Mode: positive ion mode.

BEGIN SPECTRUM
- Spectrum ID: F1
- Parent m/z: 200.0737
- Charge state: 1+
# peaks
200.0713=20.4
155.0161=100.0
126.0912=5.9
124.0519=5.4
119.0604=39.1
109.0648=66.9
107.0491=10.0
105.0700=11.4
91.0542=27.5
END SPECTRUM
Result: The ion is C9H14NO2S+. Class: Benzene and substituted derivatives. RT = 15.0 min.
Peaks:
  155.0161: C7H7O2S+ loss of C2H7N
  126.0912: C7H12NO+ loss of C2H2OS
  109.0648: C7H9O+ loss of C2H5NOS
  107.0491: C7H7O+ loss of C2H7NOS
  105.0700: C8H9+ loss of CH5NO2S
  91.0542: C7H7+

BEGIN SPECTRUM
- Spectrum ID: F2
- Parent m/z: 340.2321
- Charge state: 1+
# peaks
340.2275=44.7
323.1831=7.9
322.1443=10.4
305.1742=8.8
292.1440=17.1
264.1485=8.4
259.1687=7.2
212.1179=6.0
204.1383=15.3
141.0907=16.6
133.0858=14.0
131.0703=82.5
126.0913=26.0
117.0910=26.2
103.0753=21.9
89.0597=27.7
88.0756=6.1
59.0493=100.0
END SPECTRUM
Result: The ion is C15H34NO7+. RT = 15.1 min.
Peaks:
  141.0907: C8H13O2+
  133.0858: C6H13O3+
  131.0703: C6H11O3+
  117.0910: C6H13O2+
  103.0753: C5H11O2+
  89.0597: C4H9O2+
  59.0493: C3H7O+

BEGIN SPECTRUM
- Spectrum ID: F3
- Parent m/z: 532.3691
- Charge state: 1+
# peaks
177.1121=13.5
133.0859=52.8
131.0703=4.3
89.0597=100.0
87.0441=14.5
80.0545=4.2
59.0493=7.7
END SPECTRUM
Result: Likely formula C24H50O11 ([M+NH4]+, ion C24H54NO11+). Class: Organooxygen compounds. RT = 15.3 min.
Candidates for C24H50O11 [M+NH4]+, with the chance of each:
  0.08 CC(CO)OCC(C)OCC(C)OCC(C)OCCOCCOCCOCCOCCOCCO (in silico)
  0.08 CCCCOCCOCCOCCOCCOCCOCCOCCOCCOCCOCCO
  0.04 CCC(C)OCCOCCOCCOCCOCCOCCOCCOCCOCCOCCO
  0.80 other
Peaks:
  177.1121: C8H17O4+
  133.0859: C6H13O3+
  131.0703: C6H11O3+
  89.0597: C4H9O2+
  87.0441: C4H7O2+
  59.0493: C3H7O+

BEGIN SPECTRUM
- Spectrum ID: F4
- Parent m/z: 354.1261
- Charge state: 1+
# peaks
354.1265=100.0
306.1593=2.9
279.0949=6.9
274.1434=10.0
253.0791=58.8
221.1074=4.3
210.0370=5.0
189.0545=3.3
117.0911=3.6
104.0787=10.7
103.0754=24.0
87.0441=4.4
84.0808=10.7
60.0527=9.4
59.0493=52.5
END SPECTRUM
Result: Likely formula C19H19N3O2S ([M+H]+, ion C19H20N3O2S+). Class: Benzothiazepines. RT = 15.3 min.
Candidates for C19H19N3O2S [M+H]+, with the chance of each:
  0.22 O=C(O)CN1CCN(C2=Nc3ccccc3Sc3ccccc32)CC1 (in silico)
  0.78 other
Peaks:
  354.1265: C19H20N3O2S+ (precursor)
  306.1593: C19H20N3O+ loss of OS
  279.0949: C17H15N2S+ loss of C2H5NO2
  253.0791: C15H13N2S+
  221.1074: C15H13N2+
  210.0370: C13H8NS+
  117.0911: C6H13O2+
  103.0754: C5H11O2+
  87.0441: C4H7O2+
  84.0808: C5H10N+
  59.0493: C3H7O+

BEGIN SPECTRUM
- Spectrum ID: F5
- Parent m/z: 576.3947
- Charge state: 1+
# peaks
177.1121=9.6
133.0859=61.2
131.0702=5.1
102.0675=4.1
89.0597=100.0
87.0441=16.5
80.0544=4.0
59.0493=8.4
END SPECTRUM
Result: Likely formula C26H54O12 ([M+NH4]+, ion C26H58NO12+). RT = 15.4 min.
Candidates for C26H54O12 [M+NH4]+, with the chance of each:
  0.21 COCCOCCOCCOCCOCCOCCOCCOCCOCCOCCOCCOC(C)C
  0.09 CCCOCCOCCOCCOCCOCCOCCOCCOCCOCCOCCOCCOC
  0.04 CCCOCCOCCOCCOCC(COCCOCCOCCOC)OCCOCCOCCOC
  0.66 other
Peaks:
  177.1121: C8H17O4+
  133.0859: C6H13O3+
  131.0702: C6H11O3+
  89.0597: C4H9O2+
  87.0441: C4H7O2+
  59.0493: C3H7O+

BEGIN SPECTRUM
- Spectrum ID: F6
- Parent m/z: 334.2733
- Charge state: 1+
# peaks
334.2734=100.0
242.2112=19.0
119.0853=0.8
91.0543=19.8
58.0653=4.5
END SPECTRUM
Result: Likely formula C21H36NO2 ([M]+, ion C21H36NO2+). Class: Benzene and substituted derivatives. RT = 15.6 min.
Candidates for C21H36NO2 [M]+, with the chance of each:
  0.20 C[N+](C)(CCCCCCCCCCCC(=O)O)Cc1ccccc1 (in silico)
  0.80 other
Peaks:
  334.2734: C21H36NO2+ (precursor)
  242.2112: C14H28NO2+ loss of C7H8
  119.0853: C9H11+
  91.0543: C7H7+
  58.0653: C3H8N+

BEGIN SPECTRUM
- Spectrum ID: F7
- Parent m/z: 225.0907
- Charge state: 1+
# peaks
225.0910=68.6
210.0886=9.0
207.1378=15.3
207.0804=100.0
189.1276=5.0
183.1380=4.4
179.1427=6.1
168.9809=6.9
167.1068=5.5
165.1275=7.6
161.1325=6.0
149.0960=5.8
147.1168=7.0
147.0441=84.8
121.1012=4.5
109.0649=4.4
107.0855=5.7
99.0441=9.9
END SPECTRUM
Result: Likely formula C15H12O2 ([M+H]+, ion C15H13O2+). RT = 15.6 min.
Peaks:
  225.0910: C15H13O2+ (precursor)
  207.0804: C15H11O+ loss of H2O
  147.0441: C9H7O2+ loss of C6H6
  109.0649: C7H9O+
  99.0441: C5H7O2+

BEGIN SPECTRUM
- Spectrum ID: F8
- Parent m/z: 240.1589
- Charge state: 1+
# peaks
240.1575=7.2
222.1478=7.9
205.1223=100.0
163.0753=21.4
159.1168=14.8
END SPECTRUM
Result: The ion is C13H22NO3+. Class: Phenylpropanoic acids. RT = 15.7 min.
Peaks:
  240.1575: C13H22NO3+ (precursor)
  222.1478: C13H20NO2+ loss of H2O
  205.1223: C13H17O2+ loss of H2O + NH3
  163.0753: C10H11O2+ loss of C3H11NO
  159.1168: C12H15+ loss of CH7NO3

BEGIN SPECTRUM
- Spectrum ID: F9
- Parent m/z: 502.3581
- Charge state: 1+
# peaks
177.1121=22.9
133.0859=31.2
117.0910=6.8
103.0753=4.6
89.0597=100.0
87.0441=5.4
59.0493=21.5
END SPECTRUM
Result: Likely formula C23H48O10 ([M+NH4]+, ion C23H52NO10+). Class: Organooxygen compounds. RT = 15.8 min.
Candidates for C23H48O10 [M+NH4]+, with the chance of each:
  0.09 CC(CO)OCC(C)OCC(C)OCC(C)OCC(C)OCCOCCOCCOCCO (in silico)
  0.08 CC(O)COC(C)COC(C)COC(C)COC(C)COCCOCCOCCOCCO (in silico)
  0.83 other
Peaks:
  177.1121: C8H17O4+
  133.0859: C6H13O3+
  117.0910: C6H13O2+
  103.0753: C5H11O2+
  89.0597: C4H9O2+
  87.0441: C4H7O2+
  59.0493: C3H7O+

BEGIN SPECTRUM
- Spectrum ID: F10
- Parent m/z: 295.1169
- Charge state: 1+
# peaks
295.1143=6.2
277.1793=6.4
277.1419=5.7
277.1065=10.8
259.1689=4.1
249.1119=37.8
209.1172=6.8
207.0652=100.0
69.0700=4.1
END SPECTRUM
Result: Likely formula C15H18O6 ([M+H]+, ion C15H19O6+). Class: Isocoumarans. RT = 15.9 min.
Candidates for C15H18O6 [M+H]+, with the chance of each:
  0.34 COc1c(C)c2c(c(O)c1CCC(C)C(=O)O)C(=O)OC2
  0.11 COc1c(CCC(C)C(=O)O)c(O)c(C)c2c1C(=O)OC2
  0.55 other
Peaks:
  295.1143: C15H19O6+ (precursor)
  277.1065: C15H17O5+ loss of H2O
  249.1119: C14H17O4+ loss of CH2O2
  209.1172: C12H17O3+ loss of C3H2O3
  207.0652: C11H11O4+ loss of C4H8O2
  69.0700: C5H9+

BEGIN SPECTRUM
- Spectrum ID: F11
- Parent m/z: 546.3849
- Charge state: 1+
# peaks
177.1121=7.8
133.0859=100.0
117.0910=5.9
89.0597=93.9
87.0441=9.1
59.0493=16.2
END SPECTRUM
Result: Likely formula C25H52O11 ([M+NH4]+, ion C25H56NO11+). Class: Organooxygen compounds. RT = 15.9 min.
Candidates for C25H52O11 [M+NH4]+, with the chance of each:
  0.11 CC(CO)OCC(C)OCC(C)OCC(C)OCC(C)OCCOCCOCCOCCOCCO (in silico)
  0.05 CC(O)COC(C)COC(C)COC(C)COC(C)COCCOCCOCCOCCOCCO (in silico)
  0.84 other
Peaks:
  177.1121: C8H17O4+
  133.0859: C6H13O3+
  117.0910: C6H13O2+
  89.0597: C4H9O2+
  87.0441: C4H7O2+
  59.0493: C3H7O+

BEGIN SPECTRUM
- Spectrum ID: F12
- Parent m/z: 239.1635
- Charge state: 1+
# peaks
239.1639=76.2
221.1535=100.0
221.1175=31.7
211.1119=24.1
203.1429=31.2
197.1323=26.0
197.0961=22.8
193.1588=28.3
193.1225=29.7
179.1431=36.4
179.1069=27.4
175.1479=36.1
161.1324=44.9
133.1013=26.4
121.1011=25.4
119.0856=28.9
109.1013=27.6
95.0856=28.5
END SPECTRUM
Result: The ion is C14H23O3+. RT = 16.0 min.
Peaks:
  239.1639: C14H23O3+ (precursor)
  221.1535: C14H21O2+ loss of H2O
  203.1429: C14H19O+ loss of 2 H2O
  193.1588: C13H21O+ loss of CH2O2
  193.1225: C12H17O2+ loss of C2H6O
  179.1431: C12H19O+ loss of C2H4O2
  179.1069: C11H15O2+ loss of C3H8O
  175.1479: C13H19+ loss of CH2O2 + H2O
  161.1324: C12H17+ loss of C2H6O3
  133.1013: C10H13+
  121.1011: C9H13+
  119.0856: C9H11+
  109.1013: C8H13+
  95.0856: C7H11+

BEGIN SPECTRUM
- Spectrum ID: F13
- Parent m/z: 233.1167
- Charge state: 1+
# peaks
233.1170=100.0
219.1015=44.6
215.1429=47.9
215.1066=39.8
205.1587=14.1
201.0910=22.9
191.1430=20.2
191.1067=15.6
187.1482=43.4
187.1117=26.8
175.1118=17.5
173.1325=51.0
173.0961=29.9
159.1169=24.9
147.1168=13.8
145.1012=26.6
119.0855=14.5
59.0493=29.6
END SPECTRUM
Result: The ion is C14H17O3+. RT = 16.0 min.
Peaks:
  233.1170: C14H17O3+ (precursor)
  219.1015: C13H15O3+ loss of CH2
  215.1066: C14H15O2+ loss of H2O
  201.0910: C13H13O2+ loss of CH4O
  191.1067: C12H15O2+ loss of C2H2O
  187.1117: C13H15O+ loss of CH2O2
  175.1118: C12H15O+ loss of C2H2O2
  173.0961: C12H13O+ loss of C2H4O2
  159.1169: C12H15+ loss of C2H2O3
  147.1168: C11H15+ loss of C3H2O3
  145.1012: C11H13+ loss of C3H4O3
  119.0855: C9H11+
  59.0493: C3H7O+

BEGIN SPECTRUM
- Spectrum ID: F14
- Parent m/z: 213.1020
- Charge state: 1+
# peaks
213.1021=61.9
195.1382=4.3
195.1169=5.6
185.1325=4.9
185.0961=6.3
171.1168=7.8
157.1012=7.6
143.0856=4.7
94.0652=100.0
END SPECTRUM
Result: Best structure, with high confidence: 1,3-Diphenylurea, O=C(Nc1ccccc1)Nc1ccccc1 (C13H12N2O, [M+H]+). Class: Benzene and substituted derivatives. RT = 16.4 min.
Candidates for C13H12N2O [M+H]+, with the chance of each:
  0.94 1,3-Diphenylurea, O=C(Nc1ccccc1)Nc1ccccc1
  0.06 other
Peaks:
  213.1021: C13H13N2O+ (precursor)
  157.1012: C12H13+ loss of CN2O
  143.0856: C11H11+ loss of C2H2N2O
  94.0652: C6H8N+ (piece *Nc1ccccc1)

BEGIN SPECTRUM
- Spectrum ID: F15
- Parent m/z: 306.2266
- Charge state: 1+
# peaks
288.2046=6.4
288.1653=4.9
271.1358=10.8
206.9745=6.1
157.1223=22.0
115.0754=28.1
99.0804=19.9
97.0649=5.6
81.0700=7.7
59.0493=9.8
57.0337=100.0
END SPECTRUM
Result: Likely formula C15H28O5 ([M+NH4]+, ion C15H32NO5+). RT = 16.4 min.
Peaks:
  157.1223: C9H17O2+
  115.0754: C6H11O2+
  99.0804: C6H11O+
  97.0649: C6H9O+
  81.0700: C6H9+
  59.0493: C3H7O+
  57.0337: C3H5O+

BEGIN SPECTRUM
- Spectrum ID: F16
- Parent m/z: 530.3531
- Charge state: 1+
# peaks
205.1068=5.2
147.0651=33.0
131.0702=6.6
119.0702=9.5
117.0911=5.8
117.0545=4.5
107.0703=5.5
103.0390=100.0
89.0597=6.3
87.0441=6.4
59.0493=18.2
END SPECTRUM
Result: Likely formula C24H48O11 ([M+NH4]+, ion C24H52NO11+). Class: Carboxylic acids and derivatives. RT = 16.5 min.
Candidates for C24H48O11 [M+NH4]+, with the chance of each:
  0.18 CCOCCOCCOCCOCCOCCOCCOCCOCCOCC(=O)OC(C)(C)C
  0.03 COCCOCCOCCOCCOCCOCCOCCOCCOCCC(=O)OC(C)(C)C
  0.79 other
Peaks:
  205.1068: C9H17O5+
  147.0651: C6H11O4+
  131.0702: C6H11O3+
  119.0702: C5H11O3+
  117.0911: C6H13O2+
  117.0545: C5H9O3+
  107.0703: C4H11O3+
  103.0390: C4H7O3+
  89.0597: C4H9O2+
  87.0441: C4H7O2+
  59.0493: C3H7O+

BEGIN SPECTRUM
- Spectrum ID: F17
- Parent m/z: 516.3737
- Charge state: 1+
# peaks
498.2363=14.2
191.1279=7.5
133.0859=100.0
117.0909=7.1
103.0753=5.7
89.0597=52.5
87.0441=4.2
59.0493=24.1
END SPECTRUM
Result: Likely formula C24H50O10 ([M+NH4]+, ion C24H54NO10+). Class: Organooxygen compounds. RT = 16.6 min.
Peaks:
  191.1279: C9H19O4+
  133.0859: C6H13O3+
  117.0909: C6H13O2+
  103.0753: C5H11O2+
  89.0597: C4H9O2+
  87.0441: C4H7O2+
  59.0493: C3H7O+

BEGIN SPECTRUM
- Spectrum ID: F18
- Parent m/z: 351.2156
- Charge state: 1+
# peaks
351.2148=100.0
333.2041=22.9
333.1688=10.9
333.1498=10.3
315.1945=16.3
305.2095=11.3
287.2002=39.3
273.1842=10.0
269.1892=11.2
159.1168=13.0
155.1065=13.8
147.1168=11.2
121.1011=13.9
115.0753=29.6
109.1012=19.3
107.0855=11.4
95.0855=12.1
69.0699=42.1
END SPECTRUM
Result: The ion is C20H31O5+. RT = 16.7 min.
Peaks:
  351.2148: C20H31O5+ (precursor)
  315.1945: C20H27O3+ loss of 2 H2O
  287.2002: C19H27O2+ loss of CH2O2 + H2O
  273.1842: C18H25O2+ loss of C2H6O3
  269.1892: C19H25O+ loss of CH6O4
  159.1168: C12H15+
  155.1065: C9H15O2+
  147.1168: C11H15+
  121.1011: C9H13+
  115.0753: C6H11O2+
  109.1012: C8H13+
  107.0855: C8H11+
  95.0855: C7H11+
  69.0699: C5H9+

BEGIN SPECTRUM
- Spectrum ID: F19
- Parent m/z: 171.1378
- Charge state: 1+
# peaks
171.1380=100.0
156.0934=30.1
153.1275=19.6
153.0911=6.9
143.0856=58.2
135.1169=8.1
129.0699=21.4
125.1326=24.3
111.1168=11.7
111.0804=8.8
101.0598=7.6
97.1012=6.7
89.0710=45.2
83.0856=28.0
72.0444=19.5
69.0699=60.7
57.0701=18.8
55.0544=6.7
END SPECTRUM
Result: Likely formula C10H18O2 ([M+H]+, ion C10H19O2+). RT = 16.9 min.
Peaks:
  171.1380: C10H19O2+ (precursor)
  153.1275: C10H17O+ loss of H2O
  135.1169: C10H15+ loss of 2 H2O
  125.1326: C9H17+ loss of CH2O2
  111.1168: C8H15+ loss of C2H4O2
  111.0804: C7H11O+ loss of C3H8O
  101.0598: C5H9O2+ loss of C5H10
  97.1012: C7H13+ loss of C3H6O2
  83.0856: C6H11+ loss of C4H8O2
  69.0699: C5H9+
  57.0701: C4H9+
  55.0544: C4H7+

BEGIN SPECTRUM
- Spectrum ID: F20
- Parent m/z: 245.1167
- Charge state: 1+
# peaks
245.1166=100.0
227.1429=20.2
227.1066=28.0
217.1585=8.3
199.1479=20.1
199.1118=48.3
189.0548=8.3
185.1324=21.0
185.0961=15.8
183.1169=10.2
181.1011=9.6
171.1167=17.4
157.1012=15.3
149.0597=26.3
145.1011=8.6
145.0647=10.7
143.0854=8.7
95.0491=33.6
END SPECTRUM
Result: The ion is C15H17O3+. RT = 17.0 min.
Peaks:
  245.1166: C15H17O3+ (precursor)
  227.1066: C15H15O2+ loss of H2O
  199.1118: C14H15O+ loss of CH2O2
  189.0548: C11H9O3+ loss of C4H8
  185.0961: C13H13O+ loss of C2H4O2
  183.1169: C14H15+ loss of CH2O3
  181.1011: C14H13+ loss of CH2O2 + H2O
  171.1167: C13H15+ loss of C2H2O3
  157.1012: C12H13+ loss of C3H4O3
  149.0597: C9H9O2+ loss of C6H8O
  145.1011: C11H13+
  145.0647: C10H9O+
  143.0854: C11H11+
  95.0491: C6H7O+

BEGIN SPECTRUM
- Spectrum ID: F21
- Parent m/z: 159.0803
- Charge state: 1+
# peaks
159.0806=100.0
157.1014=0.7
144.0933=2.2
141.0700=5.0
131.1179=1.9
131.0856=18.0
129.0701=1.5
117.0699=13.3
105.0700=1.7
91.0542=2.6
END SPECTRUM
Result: The ion is C11H11O+. RT = 17.1 min.
Peaks:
  159.0806: C11H11O+ (precursor)
  141.0700: C11H9+ loss of H2O
  131.0856: C10H11+ loss of CO
  129.0701: C10H9+ loss of CH2O
  117.0699: C9H9+ loss of C2H2O
  105.0700: C8H9+ loss of C3H2O
  91.0542: C7H7+ loss of C4H4O

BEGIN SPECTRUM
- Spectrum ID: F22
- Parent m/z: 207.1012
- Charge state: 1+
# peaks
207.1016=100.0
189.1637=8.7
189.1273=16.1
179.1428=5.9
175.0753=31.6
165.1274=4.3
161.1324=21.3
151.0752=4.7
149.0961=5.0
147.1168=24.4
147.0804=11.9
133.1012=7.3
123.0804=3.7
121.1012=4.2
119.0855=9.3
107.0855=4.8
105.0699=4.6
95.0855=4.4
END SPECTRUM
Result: The ion is C12H15O3+. RT = 17.1 min.
Peaks:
  207.1016: C12H15O3+ (precursor)
  175.0753: C11H11O2+ loss of CH4O
  151.0752: C9H11O2+ loss of C3H4O
  149.0961: C10H13O+ loss of C2H2O2
  147.0804: C10H11O+ loss of C2H4O2
  133.1012: C10H13+ loss of C2H2O3
  123.0804: C8H11O+ loss of C4H4O2
  121.1012: C9H13+ loss of C3H2O3
  119.0855: C9H11+ loss of C3H4O3
  107.0855: C8H11+
  105.0699: C8H9+
  95.0855: C7H11+

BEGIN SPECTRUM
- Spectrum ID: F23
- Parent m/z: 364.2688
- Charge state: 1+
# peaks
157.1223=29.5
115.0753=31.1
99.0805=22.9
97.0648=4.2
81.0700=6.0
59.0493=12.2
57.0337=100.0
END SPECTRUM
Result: Likely formula C18H34O6 ([M+NH4]+, ion C18H38NO6+). RT = 17.2 min.
Peaks:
  157.1223: C9H17O2+
  115.0753: C6H11O2+
  99.0805: C6H11O+
  97.0648: C6H9O+
  81.0700: C6H9+
  59.0493: C3H7O+
  57.0337: C3H5O+

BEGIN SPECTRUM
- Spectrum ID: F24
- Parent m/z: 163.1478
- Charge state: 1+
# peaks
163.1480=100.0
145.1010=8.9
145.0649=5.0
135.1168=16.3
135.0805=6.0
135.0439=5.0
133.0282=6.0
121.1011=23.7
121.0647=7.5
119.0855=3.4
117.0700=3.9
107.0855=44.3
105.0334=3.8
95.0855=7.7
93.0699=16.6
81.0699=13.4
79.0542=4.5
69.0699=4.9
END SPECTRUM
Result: The ion is C12H19+. RT = 17.3 min.
Peaks:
  163.1480: C12H19+ (precursor)
  135.1168: C10H15+ loss of C2H4
  121.1011: C9H13+ loss of C3H6
  119.0855: C9H11+ loss of C3H8
  107.0855: C8H11+ loss of C4H8
  95.0855: C7H11+ loss of C5H8
  93.0699: C7H9+ loss of C5H10
  81.0699: C6H9+ loss of C6H10
  79.0542: C6H7+ loss of C6H12
  69.0699: C5H9+ loss of C7H10

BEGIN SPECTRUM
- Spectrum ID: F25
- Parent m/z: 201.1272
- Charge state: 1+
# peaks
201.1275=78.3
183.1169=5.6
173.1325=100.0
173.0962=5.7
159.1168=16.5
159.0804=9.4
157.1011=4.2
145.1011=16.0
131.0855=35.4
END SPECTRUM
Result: The ion is C14H17O+. RT = 17.5 min.
Peaks:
  201.1275: C14H17O+ (precursor)
  183.1169: C14H15+ loss of H2O
  173.1325: C13H17+ loss of CO
  173.0962: C12H13O+ loss of C2H4
  159.1168: C12H15+ loss of C2H2O
  159.0804: C11H11O+ loss of C3H6
  157.1011: C12H13+ loss of C2H4O
  145.1011: C11H13+ loss of C3H4O
  131.0855: C10H11+ loss of C4H6O

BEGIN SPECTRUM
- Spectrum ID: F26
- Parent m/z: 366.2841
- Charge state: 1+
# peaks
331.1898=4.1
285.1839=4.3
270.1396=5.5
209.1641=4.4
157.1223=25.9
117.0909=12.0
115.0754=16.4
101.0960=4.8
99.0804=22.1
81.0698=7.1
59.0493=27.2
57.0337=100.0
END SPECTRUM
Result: Likely formula C18H36O6 ([M+NH4]+, ion C18H40NO6+). RT = 17.5 min.
Candidates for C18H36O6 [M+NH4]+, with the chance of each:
  0.38 C=CCOCC(C)OCC(C)OCC(C)OCC(C)OCC(C)O
  0.17 C=CCOC(C)COC(C)COC(C)COC(C)COC(C)CO
  0.16 CC1COC(C)COC(C)COC(C)COC(C)COC(C)CO1
  0.29 other
Peaks:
  157.1223: C9H17O2+
  117.0909: C6H13O2+
  115.0754: C6H11O2+
  101.0960: C6H13O+
  99.0804: C6H11O+
  81.0698: C6H9+
  59.0493: C3H7O+
  57.0337: C3H5O+

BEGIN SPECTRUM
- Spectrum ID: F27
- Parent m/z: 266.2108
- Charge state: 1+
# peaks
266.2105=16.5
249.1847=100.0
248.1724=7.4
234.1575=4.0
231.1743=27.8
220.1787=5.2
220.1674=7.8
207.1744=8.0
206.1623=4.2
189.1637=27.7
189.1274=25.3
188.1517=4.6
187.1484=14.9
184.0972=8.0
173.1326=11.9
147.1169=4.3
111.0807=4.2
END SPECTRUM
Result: The ion is C16H28NO2+. RT = 17.6 min.
Peaks:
  266.2105: C16H28NO2+ (precursor)
  249.1847: C16H25O2+ loss of NH3
  231.1743: C16H23O+ loss of H2O + NH3
  207.1744: C14H23O+ loss of C2H5NO
  189.1637: C14H21+ loss of C2H7NO2
  189.1274: C13H17O+ loss of C3H11NO
  187.1484: C14H19+ loss of C2H9NO2
  173.1326: C13H17+ loss of C3H11NO2
  147.1169: C11H15+
  111.0807: C7H11O+

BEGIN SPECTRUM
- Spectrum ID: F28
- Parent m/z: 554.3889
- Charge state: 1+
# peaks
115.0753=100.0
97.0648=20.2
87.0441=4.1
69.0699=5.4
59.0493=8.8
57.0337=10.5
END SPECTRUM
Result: Likely formula C27H52O10 ([M+NH4]+, ion C27H56NO10+). RT = 17.6 min.
Candidates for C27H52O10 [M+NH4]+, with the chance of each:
  0.11 CC(COCC1CO1)OCC(C)OCC(C)OCC(C)OCC(C)OCC(C)OCC(C)OCC1CO1
  0.89 other
Peaks:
  115.0753: C6H11O2+
  97.0648: C6H9O+
  87.0441: C4H7O2+
  69.0699: C5H9+
  59.0493: C3H7O+
  57.0337: C3H5O+

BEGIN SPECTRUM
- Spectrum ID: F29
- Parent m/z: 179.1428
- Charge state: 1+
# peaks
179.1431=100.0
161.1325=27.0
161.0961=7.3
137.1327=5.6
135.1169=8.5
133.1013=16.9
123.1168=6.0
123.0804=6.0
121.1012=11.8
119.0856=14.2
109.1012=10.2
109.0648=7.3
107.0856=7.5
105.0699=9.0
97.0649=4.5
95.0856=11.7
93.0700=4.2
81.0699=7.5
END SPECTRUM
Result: The ion is C12H19O+. RT = 17.7 min.
Peaks:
  179.1431: C12H19O+ (precursor)
  161.1325: C12H17+ loss of H2O
  137.1327: C10H17+ loss of C2H2O
  135.1169: C10H15+ loss of C2H4O
  133.1013: C10H13+ loss of C2H6O
  123.1168: C9H15+ loss of C3H4O
  123.0804: C8H11O+ loss of C4H8
  121.1012: C9H13+ loss of C3H6O
  119.0856: C9H11+ loss of C3H8O
  109.1012: C8H13+ loss of C4H6O
  109.0648: C7H9O+ loss of C5H10
  107.0856: C8H11+ loss of C4H8O
  105.0699: C8H9+ loss of C4H10O
  97.0649: C6H9O+ loss of C6H10
  95.0856: C7H11+ loss of C5H8O
  93.0700: C7H9+ loss of C5H10O
  81.0699: C6H9+ loss of C6H10O

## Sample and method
Acquired on: Q Exactive HF
Preparation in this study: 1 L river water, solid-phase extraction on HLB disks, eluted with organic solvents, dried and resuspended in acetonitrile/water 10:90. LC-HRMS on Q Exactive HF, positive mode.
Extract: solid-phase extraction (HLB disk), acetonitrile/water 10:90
Method: LC-HRMS Q Exactive HF, positive mode
Setting: river, Luxembourg monitoring
Material: river surface water
Study: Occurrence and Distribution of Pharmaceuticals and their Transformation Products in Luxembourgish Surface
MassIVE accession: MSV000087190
